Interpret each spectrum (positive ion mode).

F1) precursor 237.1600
55.055:334[C4H7+] 59.050:46[C3H7O+] 83.049:107[C5H7O+] 101.060:575[C5H9O2+] 137.108:793[C8H13N2+] 138.055:104[C7H8NO2+] 138.111:71 191.082:44 237.160:999[C13H21N2O2+ (precursor)]
-> The ion is C13H21N2O2+. (p = 0.99). tR 0.9 min.

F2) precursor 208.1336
84.960:23 87.044:170[C4H7O2+] 101.060:24[C5H9O2+] 110.060:36[C6H8NO+] 122.097:225[C8H12N+] 125.060:29[C7H9O2+] 162.055:56 164.107:20[C10H14NO+] 192.103:27[C11H14NO2+] 208.134:999[C12H18NO2+ (precursor)]
-> The ion is C12H18NO2+. (p = 0.98). tR 0.9 min.
Candidates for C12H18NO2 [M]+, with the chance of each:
- 4-(2,4,6-trimethylpyridin-1-ium-1-yl)butanoic acid, Cc1cc(C)[n+](CCCC(=O)O)c(C)c1 21%
- something else 79%

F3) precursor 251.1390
69.070:107[C5H9+] 76.040:84[C2H6NO2+] 80.050:571[C5H6N+] 101.060:56[C5H9O2+] 137.046:67 150.055:86[C8H8NO2+] 206.082:60[C11H12NO3+] 207.114:62[C11H15N2O2+] 234.113:67[C13H16NO3+] 251.139:999[C13H19N2O3+ (precursor)]
-> The ion is C13H19N2O3+. (p = 0.99). tR 1.0 min.

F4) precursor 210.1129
87.044:129[C4H7O2+] 101.060:129[C5H9O2+] 105.034:181[C7H5O+] 110.060:224[C6H8NO+] 111.092:106 149.060:379[C9H9O2+] 164.107:100[C10H14NO+] 166.087:103[C9H12NO2+] 192.102:287[C11H14NO2+] 210.113:999[C11H16NO3+ (precursor)]
-> The ion is C11H16NO3+. (p = 0.99). tR 0.9 min.
Candidates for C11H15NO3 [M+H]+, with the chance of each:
- N,N-bis(2-hydroxyethyl)benzamide, O=C(c1ccccc1)N(CCO)CCO 10%
- something else 90%

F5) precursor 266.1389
55.055:131[C4H7+] 83.049:56[C5H7O+] 88.039:69[C3H6NO2+] 90.055:51[C3H8NO2+] 96.044:216[C5H6NO+] 101.060:203[C5H9O2+] 166.086:455[C9H12NO2+] 167.118:42 220.108:51 266.139:999[C14H20NO4+ (precursor)]
-> Best ion formula, uncertain: C14H20NO4+. (p = 0.83). tR 0.8 min.

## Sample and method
Species: Homo sapiens
Instrument: Q Exactive
Study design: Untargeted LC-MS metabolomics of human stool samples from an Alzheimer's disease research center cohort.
Material: stool
Project: U19 Stanford ADRC Samples
Repository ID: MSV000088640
